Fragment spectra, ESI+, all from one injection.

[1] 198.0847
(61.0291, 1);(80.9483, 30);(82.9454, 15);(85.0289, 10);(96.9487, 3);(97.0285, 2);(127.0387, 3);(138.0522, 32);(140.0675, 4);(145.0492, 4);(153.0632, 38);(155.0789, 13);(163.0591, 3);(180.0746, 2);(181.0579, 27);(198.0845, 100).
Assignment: [M+Na]+ of C6H13N3O3: Citrulline, NC(=O)NCCCC(N)C(=O)O. Estimated probability 0.93. RT = 0.9 min.
Possible structures for C6H13N3O3 [M+Na]+ (probability): Citrulline, NC(=O)NCCCC(N)C(=O)O (93%) | none of these (7%)
Peak formulas, by exact mass: m/z 85.0289 C4H5O2+ | m/z 97.0285 C5H5O2+ | m/z 138.0522 C5H9NNaO2+ (loss of CH4N2O) | m/z 140.0675 C5H11NNaO2+ (loss of CH2N2O) | m/z 153.0632 C5H10N2NaO2+ (loss of CH3NO) | m/z 155.0789 C5H12N2NaO2+ (loss of HNCO) | m/z 180.0746 C6H11N3NaO2+ (loss of H2O) | m/z 181.0579 C6H10N2NaO3+ (loss of NH3) | m/z 198.0845 C6H13N3NaO3+ (precursor)

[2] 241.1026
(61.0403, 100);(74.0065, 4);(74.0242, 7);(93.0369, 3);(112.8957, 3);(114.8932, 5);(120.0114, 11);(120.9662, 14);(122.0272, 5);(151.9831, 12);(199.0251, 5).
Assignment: Composition C7H17N2O7+; not identified further. This ion alone may not settle the call. Estimated probability 0.97. RT = 0.9 min.
Peak formulas, by exact mass: m/z 74.0242 C2H4NO2+

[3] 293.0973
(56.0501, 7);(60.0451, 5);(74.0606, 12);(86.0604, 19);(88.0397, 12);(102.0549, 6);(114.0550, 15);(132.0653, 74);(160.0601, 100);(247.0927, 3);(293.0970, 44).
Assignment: Composition C10H17N2O8+; not identified further. Class: Carboxylic acids and derivatives. Estimated probability 1.00. RT = 1.0 min.
Peak formulas, by exact mass: m/z 56.0501 C3H6N+ | m/z 60.0451 C2H6NO+ | m/z 74.0606 C3H8NO+ | m/z 86.0604 C4H8NO+ | m/z 88.0397 C3H6NO2+ | m/z 102.0549 C4H8NO2+ | m/z 114.0550 C5H8NO2+ | m/z 132.0653 C5H10NO3+ | m/z 160.0601 C6H10NO4+ | m/z 293.0970 C10H17N2O8+ (precursor)

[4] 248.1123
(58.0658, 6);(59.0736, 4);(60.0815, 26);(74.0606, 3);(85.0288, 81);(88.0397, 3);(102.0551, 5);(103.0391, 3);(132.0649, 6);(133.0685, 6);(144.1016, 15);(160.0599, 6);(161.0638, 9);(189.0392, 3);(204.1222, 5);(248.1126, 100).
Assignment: Level 3: CAR 3:1;O2 | C10H17NO6 | [M+H]+. Only the carbons, unsaturation and extra oxygens of the chain are known. RT = 1.2 min.
Peak formulas, by exact mass: m/z 58.0658 C3H8N+ | m/z 60.0815 C3H10N+ | m/z 85.0288 C4H5O2+ | m/z 102.0551 C4H8NO2+ | m/z 103.0391 C4H7O3+ | m/z 132.0649 C5H10NO3+ | m/z 144.1016 C7H14NO2+ | m/z 160.0599 C6H10NO4+ (loss of C4H8O2) | m/z 248.1126 C10H18NO6+ (precursor)

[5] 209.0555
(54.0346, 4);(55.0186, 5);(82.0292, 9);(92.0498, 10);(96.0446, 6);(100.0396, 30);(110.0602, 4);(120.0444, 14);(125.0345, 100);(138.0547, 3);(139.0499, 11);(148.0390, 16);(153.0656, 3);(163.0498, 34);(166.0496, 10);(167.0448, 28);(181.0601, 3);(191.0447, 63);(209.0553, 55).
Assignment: Composition C9H9N2O4+; not identified further. Estimated probability 0.97. RT = 1.3 min.
Peak formulas, by exact mass: m/z 55.0186 C3H3O+ | m/z 82.0292 C4H4NO+ | m/z 92.0498 C6H6N+ | m/z 96.0446 C5H6NO+ | m/z 100.0396 C4H6NO2+ | m/z 110.0602 C6H8NO+ (loss of C3HNO3) | m/z 120.0444 C7H6NO+ (loss of C2H3NO3) | m/z 125.0345 C5H5N2O2+ (loss of C4H4O2) | m/z 139.0499 C6H7N2O2+ (loss of C3H2O2) | m/z 148.0390 C8H6NO2+ (loss of CH3NO2) | m/z 163.0498 C8H7N2O2+ (loss of CH2O2) | m/z 166.0496 C8H8NO3+ (loss of HNCO) | m/z 167.0448 C7H7N2O3+ (loss of C2H2O) | m/z 191.0447 C9H7N2O3+ (loss of H2O) | m/z 209.0553 C9H9N2O4+ (precursor)

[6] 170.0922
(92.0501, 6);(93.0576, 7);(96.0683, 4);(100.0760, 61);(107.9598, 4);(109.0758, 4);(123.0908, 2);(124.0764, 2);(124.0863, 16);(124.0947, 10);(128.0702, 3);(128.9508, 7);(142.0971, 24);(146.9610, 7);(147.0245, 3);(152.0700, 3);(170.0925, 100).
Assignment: Composition C7H12N3O2+; not identified further. Estimated probability 0.99. RT = 1.7 min.
Peak formulas, by exact mass: m/z 92.0501 C6H6N+ (loss of CH6N2O2) | m/z 93.0576 C6H7N+• | m/z 100.0760 C5H10NO+ (loss of C2H2N2O) | m/z 109.0758 C6H9N2+ (loss of CH3NO2) | m/z 124.0863 C6H10N3+ (loss of CH2O2) | m/z 128.0702 C6H10NO2+ (loss of CH2N2) | m/z 142.0971 C6H12N3O+ (loss of CO) | m/z 170.0925 C7H12N3O2+ (precursor)

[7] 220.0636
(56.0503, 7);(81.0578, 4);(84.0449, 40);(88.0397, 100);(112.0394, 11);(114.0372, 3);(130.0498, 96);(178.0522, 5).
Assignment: Likely formula C8H13NO4S ([M+H]+, ion C8H14NO4S+). Estimated probability 0.98. RT = 3.8 min.
Possible structures for C8H13NO4S [M+H]+ (probability): N-acetylalliin, C=CCS(=O)CC(NC(C)=O)C(=O)O (13%) | none of these (87%)
Peak formulas, by exact mass: m/z 56.0503 C3H6N+ | m/z 84.0449 C4H6NO+ | m/z 88.0397 C3H6NO2+ | m/z 112.0394 C5H6NO2+ | m/z 130.0498 C5H8NO3+ (loss of C3H6OS)

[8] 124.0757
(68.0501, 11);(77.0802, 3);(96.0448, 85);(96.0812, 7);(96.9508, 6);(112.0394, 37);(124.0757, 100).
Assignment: Composition C7H10NO+; not identified further. Possibly formed in the source. Estimated probability 0.96. RT = 4.6 min.
Peak formulas, by exact mass: m/z 68.0501 C4H6N+ (loss of C3H4O) | m/z 96.0448 C5H6NO+ (loss of C2H4) | m/z 96.0812 C6H10N+ (loss of CO) | m/z 124.0757 C7H10NO+ (precursor)

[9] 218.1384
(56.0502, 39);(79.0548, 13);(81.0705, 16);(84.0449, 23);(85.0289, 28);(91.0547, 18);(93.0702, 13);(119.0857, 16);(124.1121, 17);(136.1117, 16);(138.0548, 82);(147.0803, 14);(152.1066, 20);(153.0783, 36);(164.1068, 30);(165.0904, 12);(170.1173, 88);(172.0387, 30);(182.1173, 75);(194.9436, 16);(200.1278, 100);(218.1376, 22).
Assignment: Composition C10H20NO4+; not identified further. Estimated probability 1.00. RT = 4.6 min.
Peak formulas, by exact mass: m/z 56.0502 C3H6N+ | m/z 79.0548 C6H7+ | m/z 81.0705 C6H9+ | m/z 84.0449 C4H6NO+ | m/z 85.0289 C4H5O2+ | m/z 91.0547 C7H7+ | m/z 93.0702 C7H9+ | m/z 119.0857 C9H11+ (loss of CH9NO4) | m/z 124.1121 C8H14N+ (loss of C2H6O4) | m/z 136.1117 C9H14N+ (loss of CH6O4) | m/z 138.0548 C7H8NO2+ (loss of C3H12O2) | m/z 147.0803 C10H11O+ (loss of H9NO3) | m/z 152.1066 C9H14NO+ (loss of CH6O3) | m/z 153.0783 C8H11NO2+• | m/z 164.1068 C10H14NO+ (loss of 3 H2O) | m/z 165.0904 C10H13O2+ (loss of 2 H2O + NH3) | m/z 170.1173 C9H16NO2+ (loss of CH4O2) | m/z 182.1173 C10H16NO2+ (loss of 2 H2O) | m/z 200.1278 C10H18NO3+ (loss of H2O) | m/z 218.1376 C10H20NO4+ (precursor)

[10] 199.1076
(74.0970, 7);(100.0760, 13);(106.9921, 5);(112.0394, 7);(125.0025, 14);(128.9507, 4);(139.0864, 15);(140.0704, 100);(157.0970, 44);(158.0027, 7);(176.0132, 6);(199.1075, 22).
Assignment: Composition C9H15N2O3+; not identified further. Estimated probability 0.99. RT = 4.7 min.
Peak formulas, by exact mass: m/z 74.0970 C4H12N+ | m/z 100.0760 C5H10NO+ (loss of C4H5NO2) | m/z 112.0394 C5H6NO2+ (loss of C4H9NO) | m/z 139.0864 C7H11N2O+ (loss of C2H4O2) | m/z 140.0704 C7H10NO2+ (loss of C2H5NO) | m/z 157.0970 C7H13N2O2+ (loss of C2H2O) | m/z 199.1075 C9H15N2O3+ (precursor)

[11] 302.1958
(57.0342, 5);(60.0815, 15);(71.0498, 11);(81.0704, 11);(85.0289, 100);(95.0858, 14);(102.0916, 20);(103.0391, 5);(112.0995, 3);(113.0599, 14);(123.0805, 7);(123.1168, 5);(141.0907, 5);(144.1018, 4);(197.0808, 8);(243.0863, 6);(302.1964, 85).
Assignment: Fragments are those of a acylcarnitine. Mass fits CAR 8:1;O, C15H27NO5, as [M+H]+. RT = 4.7 min.
Peak formulas, by exact mass: m/z 57.0342 C3H5O+ | m/z 60.0815 C3H10N+ | m/z 71.0498 C4H7O+ | m/z 81.0704 C6H9+ | m/z 85.0289 C4H5O2+ | m/z 95.0858 C7H11+ | m/z 102.0916 C5H12NO+ | m/z 103.0391 C4H7O3+ | m/z 113.0599 C6H9O2+ | m/z 123.0805 C8H11O+ | m/z 123.1168 C9H15+ | m/z 141.0907 C8H13O2+ | m/z 302.1964 C15H28NO5+ (precursor)

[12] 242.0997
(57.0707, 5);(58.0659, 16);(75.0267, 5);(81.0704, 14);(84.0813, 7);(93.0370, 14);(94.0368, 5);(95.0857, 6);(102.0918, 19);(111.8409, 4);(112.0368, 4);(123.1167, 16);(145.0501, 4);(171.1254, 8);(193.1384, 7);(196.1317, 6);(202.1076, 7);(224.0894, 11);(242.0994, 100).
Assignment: Likely formula C9H17NO5 ([M+Na]+, ion C9H17NNaO5+). Estimated probability 0.99. RT = 4.8 min.
Possible structures for C9H17NO5 [M+Na]+ (probability): pantothenic acid, CC(C)(CO)C(O)C(=O)NCCC(=O)O (27%) | CC(C=O)(CO)C(O)C(=O)NCCCO (4%) | [(3S)-3,4-dihydroxyoxan-2-yl]methyl N,N-dimethylcarbamate, CN(C)C(=O)OCC1OCCC(O)C1O (3%) | none of these (66%)
Peak formulas, by exact mass: m/z 57.0707 C4H9+ | m/z 58.0659 C3H8N+ | m/z 81.0704 C6H9+ | m/z 84.0813 C5H10N+ | m/z 95.0857 C7H11+ | m/z 102.0918 C5H12NO+ | m/z 112.0368 C3H7NNaO2+ | m/z 145.0501 C6H9O4+ (loss of C3H8NNaO) | m/z 202.1076 C9H16NO4+ (loss of HNaO) | m/z 224.0894 C9H15NNaO4+ (loss of H2O) | m/z 242.0994 C9H17NNaO5+ (precursor)

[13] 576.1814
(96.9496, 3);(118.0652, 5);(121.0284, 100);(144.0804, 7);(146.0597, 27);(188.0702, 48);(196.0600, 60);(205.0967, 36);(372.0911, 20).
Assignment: Ion C25H25F3N7O6+; neutral C25H24F3N7O6, RDBE 16; structure open. RT = 4.9 min.
Peak formulas, by exact mass: m/z 118.0652 C8H8N+ | m/z 121.0284 C7H5O2+ | m/z 144.0804 C10H10N+ | m/z 205.0967 C11H13N2O2+

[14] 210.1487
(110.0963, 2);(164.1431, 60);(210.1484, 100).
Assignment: Composition C12H20NO2+; not identified further. Estimated probability 0.99. RT = 4.9 min.
Peak formulas, by exact mass: m/z 164.1431 C11H18N+ (loss of CH2O2) | m/z 210.1484 C12H20NO2+ (precursor)

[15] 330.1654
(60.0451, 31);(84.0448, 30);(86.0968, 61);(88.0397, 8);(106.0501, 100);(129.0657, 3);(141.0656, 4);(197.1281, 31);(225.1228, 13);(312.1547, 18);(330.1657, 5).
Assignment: Composition C14H24N3O6+; not identified further. Estimated probability 1.00. RT = 5.0 min.
Possible structures (probability): Glu-Leu-Ser, CC(C)CC(NC(=O)C(N)CCC(=O)O)C(=O)NC(CO)C(=O)O as [M+H-H2O]+ (12%) | CC(C)CC(NC(=O)C1CCC(=O)N1)C(=O)NC(CO)C(=O)O as [M+H]+ (in silico) (7%) | Glu-Ile-Ser, CCC(C)C(NC(=O)C(N)CCC(=O)O)C(=O)NC(CO)C(=O)O as [M+H-H2O]+ (4%) | none of these (77%)
Peak formulas, by exact mass: m/z 60.0451 C2H6NO+ | m/z 84.0448 C4H6NO+ | m/z 86.0968 C5H12N+ | m/z 88.0397 C3H6NO2+ | m/z 106.0501 C3H8NO3+ | m/z 197.1281 C10H17N2O2+ | m/z 330.1657 C14H24N3O6+ (precursor)

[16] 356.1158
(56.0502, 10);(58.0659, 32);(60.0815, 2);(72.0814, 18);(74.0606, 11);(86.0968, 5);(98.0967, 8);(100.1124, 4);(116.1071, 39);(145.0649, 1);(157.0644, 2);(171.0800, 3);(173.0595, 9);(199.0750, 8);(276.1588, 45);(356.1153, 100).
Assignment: 4-Hydroxypropanolol-sulfate, C16H21NO6S, [M+H]+, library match (level 2). SMILES CC(C)NCC(O)COc1ccc(OS(=O)(=O)O)c2ccccc12 Stereochemistry is not determined. RT = 5.1 min.
Peak formulas, by exact mass: m/z 56.0502 C3H6N+ | m/z 58.0659 C3H8N+ | m/z 60.0815 C3H10N+ | m/z 72.0814 C4H10N+ (piece *CNC(C)C) | m/z 74.0606 C3H8NO+ | m/z 86.0968 C5H12N+ | m/z 98.0967 C6H12N+ | m/z 100.1124 C6H14N+ | m/z 116.1071 C6H14NO+ (piece *CC(O)CNC(C)C) | m/z 145.0649 C10H9O+ | m/z 157.0644 C11H9O+ | m/z 171.0800 C12H11O+ | m/z 173.0595 C11H9O2+ | m/z 199.0750 C13H11O2+ | m/z 356.1153 C16H22NO6S+ (precursor)

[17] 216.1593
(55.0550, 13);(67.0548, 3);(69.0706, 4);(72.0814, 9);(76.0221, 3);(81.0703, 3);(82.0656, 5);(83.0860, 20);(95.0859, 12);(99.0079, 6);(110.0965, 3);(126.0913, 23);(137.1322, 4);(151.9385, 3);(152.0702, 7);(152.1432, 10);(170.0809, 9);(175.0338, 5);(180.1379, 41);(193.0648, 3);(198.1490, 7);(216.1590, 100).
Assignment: Composition C11H22NO3+; not identified further. Estimated probability 1.00. RT = 5.3 min.
Peak formulas, by exact mass: m/z 55.0550 C4H7+ | m/z 67.0548 C5H7+ | m/z 69.0706 C5H9+ | m/z 72.0814 C4H10N+ | m/z 81.0703 C6H9+ | m/z 82.0656 C5H8N+ | m/z 83.0860 C6H11+ | m/z 95.0859 C7H11+ | m/z 99.0079 C4H3O3+ | m/z 110.0965 C7H12N+ | m/z 126.0913 C7H12NO+ (loss of C4H10O2) | m/z 137.1322 C10H17+ (loss of CH5NO3) | m/z 152.1432 C10H18N+ (loss of CH2O2 + H2O) | m/z 180.1379 C11H18NO+ (loss of 2 H2O) | m/z 198.1490 C11H20NO2+ (loss of H2O) | m/z 216.1590 C11H22NO3+ (precursor)

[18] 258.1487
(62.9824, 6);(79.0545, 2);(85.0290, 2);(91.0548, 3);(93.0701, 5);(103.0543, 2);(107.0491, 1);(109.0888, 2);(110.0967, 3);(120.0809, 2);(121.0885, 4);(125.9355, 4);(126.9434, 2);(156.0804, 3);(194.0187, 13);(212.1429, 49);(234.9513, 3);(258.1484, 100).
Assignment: Composition C16H20NO2+; not identified further. Estimated probability 0.94. RT = 5.3 min.
Peak formulas, by exact mass: m/z 79.0545 C6H7+ | m/z 85.0290 C4H5O2+ | m/z 91.0548 C7H7+ | m/z 93.0701 C7H9+ | m/z 110.0967 C7H12N+ | m/z 120.0809 C8H10N+ | m/z 156.0804 C11H10N+ | m/z 212.1429 C15H18N+ (loss of CH2O2) | m/z 258.1484 C16H20NO2+ (precursor)

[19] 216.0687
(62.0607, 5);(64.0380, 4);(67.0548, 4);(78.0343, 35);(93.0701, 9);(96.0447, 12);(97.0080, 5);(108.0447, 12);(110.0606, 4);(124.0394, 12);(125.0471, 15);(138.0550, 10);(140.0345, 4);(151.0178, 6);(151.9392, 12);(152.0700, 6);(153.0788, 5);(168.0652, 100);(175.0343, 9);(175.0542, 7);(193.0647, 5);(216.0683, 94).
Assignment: Composition C9H14NO3S+; not identified further. This ion alone may not settle the call. Estimated probability 0.90. RT = 5.3 min.
Peak formulas, by exact mass: m/z 62.0607 C2H8NO+ | m/z 78.0343 C5H4N+ | m/z 93.0701 C7H9+ | m/z 96.0447 C5H6NO+ | m/z 108.0447 C6H6NO+ | m/z 124.0394 C6H6NO2+ (loss of C3H8OS) | m/z 125.0471 C6H7NO2+• | m/z 138.0550 C7H8NO2+ (loss of C2H6OS) | m/z 152.0700 C8H10NO2+ (loss of CH4OS) | m/z 168.0652 C8H10NO3+ (loss of CH4S) | m/z 216.0683 C9H14NO3S+ (precursor)

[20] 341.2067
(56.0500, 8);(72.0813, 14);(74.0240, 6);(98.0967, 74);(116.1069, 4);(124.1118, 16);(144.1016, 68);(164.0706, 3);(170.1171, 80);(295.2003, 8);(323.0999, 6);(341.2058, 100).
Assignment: [M+H]+ of C17H28N2O5: Perindoprilat, CCCC(NC(C)C(=O)N1C(C(=O)O)CC2CCCCC21)C(=O)O, or an isomer much like it. Estimated probability 0.98. RT = 5.4 min.
Possible structures for C17H28N2O5 [M+H]+ (probability): Perindoprilat, CCCC(NC(C)C(=O)N1C(C(=O)O)CC2CCCCC21)C(=O)O (98%) | none of these (2%)
Peak formulas, by exact mass: m/z 56.0500 C3H6N+ | m/z 72.0813 C4H10N+ | m/z 74.0240 C2H4NO2+ | m/z 98.0967 C6H12N+ | m/z 116.1069 C6H14NO+ | m/z 124.1118 C8H14N+ | m/z 144.1016 C7H14NO2+ | m/z 170.1171 C9H16NO2+ | m/z 341.2058 C17H29N2O5+ (precursor)

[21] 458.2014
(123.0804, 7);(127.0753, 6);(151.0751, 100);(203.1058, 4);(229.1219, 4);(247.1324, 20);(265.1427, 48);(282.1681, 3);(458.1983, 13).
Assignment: Likely formula C21H28O10 ([M+NH4]+, ion C21H32NO10+). Estimated probability 0.97. RT = 5.4 min.
Possible structures for C21H28O10 [M+NH4]+ (probability): gamma-CEHC glucuronide, Cc1c(OC2OC(C(=O)O)C(O)C(O)C2O)cc2c(c1C)OC(C)(CCC(=O)O)CC2 (22%) | none of these (78%)
Peak formulas, by exact mass: m/z 123.0804 C8H11O+ | m/z 127.0753 C7H11O2+ | m/z 151.0751 C9H11O2+ | m/z 229.1219 C15H17O2+ | m/z 247.1324 C15H19O3+ | m/z 458.1983 C21H32NO10+ (precursor)

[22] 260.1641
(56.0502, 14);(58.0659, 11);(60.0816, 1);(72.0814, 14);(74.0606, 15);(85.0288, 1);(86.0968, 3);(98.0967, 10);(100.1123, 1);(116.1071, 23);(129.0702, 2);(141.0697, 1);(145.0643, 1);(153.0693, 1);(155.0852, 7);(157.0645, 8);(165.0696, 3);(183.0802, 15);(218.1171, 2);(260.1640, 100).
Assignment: Composition C16H22NO2+; not identified further. Class: Naphthalenes. Estimated probability 1.00. RT = 5.5 min.
Peak formulas, by exact mass: m/z 56.0502 C3H6N+ | m/z 58.0659 C3H8N+ | m/z 72.0814 C4H10N+ | m/z 74.0606 C3H8NO+ | m/z 85.0288 C4H5O2+ | m/z 86.0968 C5H12N+ | m/z 98.0967 C6H12N+ | m/z 100.1123 C6H14N+ | m/z 116.1071 C6H14NO+ | m/z 129.0702 C10H9+ | m/z 141.0697 C11H9+ | m/z 145.0643 C10H9O+ | m/z 155.0852 C12H11+ | m/z 157.0645 C11H9O+ | m/z 165.0696 C13H9+ (loss of C3H13NO2) | m/z 183.0802 C13H11O+ (loss of C3H11NO) | m/z 218.1171 C13H16NO2+ (loss of C3H6) | m/z 260.1640 C16H22NO2+ (precursor)

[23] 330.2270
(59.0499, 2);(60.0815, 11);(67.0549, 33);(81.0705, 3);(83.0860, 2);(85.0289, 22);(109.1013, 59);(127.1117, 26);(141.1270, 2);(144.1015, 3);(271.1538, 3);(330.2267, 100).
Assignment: Likely formula C17H31NO5 ([M+H]+, ion C17H32NO5+). Estimated probability 0.90. RT = 5.5 min.
Peak formulas, by exact mass: m/z 60.0815 C3H10N+ | m/z 67.0549 C5H7+ | m/z 81.0705 C6H9+ | m/z 85.0289 C4H5O2+ | m/z 109.1013 C8H13+ | m/z 127.1117 C8H15O+ | m/z 144.1015 C7H14NO2+ | m/z 271.1538 C14H23O5+ (loss of C3H9N) | m/z 330.2267 C17H32NO5+ (precursor)

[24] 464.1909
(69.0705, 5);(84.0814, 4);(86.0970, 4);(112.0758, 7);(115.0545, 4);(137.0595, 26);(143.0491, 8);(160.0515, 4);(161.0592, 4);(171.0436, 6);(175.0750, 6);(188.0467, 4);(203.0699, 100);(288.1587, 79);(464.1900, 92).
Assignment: Composition C23H30NO9+; not identified further. Class: Organooxygen compounds. Estimated probability 1.00. RT = 5.7 min.
Peak formulas, by exact mass: m/z 69.0705 C5H9+ | m/z 86.0970 C5H12N+ | m/z 112.0758 C6H10NO+ | m/z 115.0545 C9H7+ | m/z 137.0595 C8H9O2+ | m/z 143.0491 C10H7O+ | m/z 171.0436 C11H7O2+ | m/z 175.0750 C11H11O2+ | m/z 203.0699 C12H11O3+ | m/z 464.1900 C23H30NO9+ (precursor)

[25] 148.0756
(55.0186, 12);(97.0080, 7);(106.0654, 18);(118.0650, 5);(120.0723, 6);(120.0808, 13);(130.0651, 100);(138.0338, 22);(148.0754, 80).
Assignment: Composition C9H10NO+; not identified further. Estimated probability 1.00. RT = 5.8 min.
Peak formulas, by exact mass: m/z 55.0186 C3H3O+ (loss of C6H7N) | m/z 106.0654 C7H8N+ (loss of C2H2O) | m/z 118.0650 C8H8N+ (loss of CH2O) | m/z 120.0808 C8H10N+ (loss of CO) | m/z 130.0651 C9H8N+ (loss of H2O) | m/z 148.0754 C9H10NO+ (precursor)

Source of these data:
Organism: Homo sapiens
Study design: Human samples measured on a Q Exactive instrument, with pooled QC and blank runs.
Method: Q Exactive
Dataset: data grenoble-08-06-2020-blabla
Tags: chu
MassIVE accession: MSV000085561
